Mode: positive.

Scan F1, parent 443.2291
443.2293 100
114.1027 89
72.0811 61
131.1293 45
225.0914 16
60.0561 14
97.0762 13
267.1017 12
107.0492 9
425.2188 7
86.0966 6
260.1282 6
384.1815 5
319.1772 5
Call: Ion C23H31N4O5+, likely [M+H]+ of C23H30N4O5; structure open. Estimated probability 0.99. Observed at 184 s.

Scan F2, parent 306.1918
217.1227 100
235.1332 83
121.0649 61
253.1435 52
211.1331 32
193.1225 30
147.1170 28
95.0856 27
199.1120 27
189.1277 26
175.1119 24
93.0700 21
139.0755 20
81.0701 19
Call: Ion C14H28NO6+, likely [M+NH4]+ of C14H24O6; structure open. Estimated probability 0.99. Observed at 192 s.
Possible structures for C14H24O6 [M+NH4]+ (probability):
- 3,10-dihydroxy-4,9-dimethyldodec-6-enedioic acid, CC(CC=CCC(C)C(O)CC(=O)O)C(O)CC(=O)O 29%
- not listed 71%

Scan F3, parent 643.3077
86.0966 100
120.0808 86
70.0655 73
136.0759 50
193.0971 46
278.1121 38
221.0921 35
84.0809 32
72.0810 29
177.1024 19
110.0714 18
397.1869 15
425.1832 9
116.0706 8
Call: Ion C31H43N6O9+, likely [M+H]+ of C31H42N6O9; structure open. Estimated probability 0.97. Observed at 184 s.

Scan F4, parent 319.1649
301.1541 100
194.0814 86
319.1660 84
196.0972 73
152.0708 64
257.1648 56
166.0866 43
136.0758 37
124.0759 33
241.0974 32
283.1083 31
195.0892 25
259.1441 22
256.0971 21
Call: Composition C17H23N2O4+; not identified further. Estimated probability 0.97. Observed at 185 s.

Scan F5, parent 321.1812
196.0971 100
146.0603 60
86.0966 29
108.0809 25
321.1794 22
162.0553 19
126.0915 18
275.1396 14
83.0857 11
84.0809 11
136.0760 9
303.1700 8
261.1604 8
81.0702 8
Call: Formula C17H24N2O4 ([M+H]+), rings plus double bonds: 7. No structure assigned. Observed at 188 s.

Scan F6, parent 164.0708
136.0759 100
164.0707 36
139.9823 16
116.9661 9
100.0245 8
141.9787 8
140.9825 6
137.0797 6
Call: Composition C9H10NO2+; not identified further. Another ion of the same compound would help confirm this. Estimated probability 0.90. Observed at 185 s.

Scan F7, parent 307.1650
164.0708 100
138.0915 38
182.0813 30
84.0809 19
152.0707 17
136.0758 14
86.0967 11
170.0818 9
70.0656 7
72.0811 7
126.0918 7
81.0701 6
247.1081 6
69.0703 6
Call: Ion formula probably C16H23N2O4+. Estimated probability 0.72. Observed at 179 s.

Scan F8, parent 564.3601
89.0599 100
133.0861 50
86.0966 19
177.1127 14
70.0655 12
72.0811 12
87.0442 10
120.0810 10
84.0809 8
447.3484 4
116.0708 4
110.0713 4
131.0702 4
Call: Composition C24H54NO13+; not identified further. Estimated probability 1.00. Observed at 178 s.

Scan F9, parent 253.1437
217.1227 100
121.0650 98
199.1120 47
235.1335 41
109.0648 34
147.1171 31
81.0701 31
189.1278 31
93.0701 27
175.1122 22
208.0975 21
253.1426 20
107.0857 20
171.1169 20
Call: Precursor ion composition C14H21O4+; no structure assigned. Observed at 192 s.

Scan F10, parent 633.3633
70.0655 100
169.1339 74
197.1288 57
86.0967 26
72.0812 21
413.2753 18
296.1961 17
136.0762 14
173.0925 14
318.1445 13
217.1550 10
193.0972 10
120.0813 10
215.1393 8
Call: Ion C31H49N6O8+, likely [M+H]+ of C31H48N6O8; structure open. Estimated probability 0.94. Observed at 185 s.
Possible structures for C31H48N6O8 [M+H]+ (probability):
- CC(C)C(NC(=O)C(NC(=O)C(NC(=O)C1CCCN1C(=O)C(Cc1ccc(O)cc1)NC(=O)CN)C(C)C)C(C)C)C(=O)O (in silico) 22%
- not listed 78%

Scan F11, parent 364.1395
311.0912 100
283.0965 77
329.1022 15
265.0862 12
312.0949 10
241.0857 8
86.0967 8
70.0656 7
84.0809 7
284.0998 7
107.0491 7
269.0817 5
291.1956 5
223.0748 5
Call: Ion C18H22NO7+, likely [M+NH4]+ of C18H18O7; structure open. Estimated probability 0.98. Observed at 190 s.

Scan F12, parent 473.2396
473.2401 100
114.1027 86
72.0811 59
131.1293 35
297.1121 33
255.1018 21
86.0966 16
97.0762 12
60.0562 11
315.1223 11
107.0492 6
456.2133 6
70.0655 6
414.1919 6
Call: Ion C24H33N4O6+, likely [M+H]+ of C24H32N4O6; structure open. Estimated probability 0.94. Observed at 183 s.
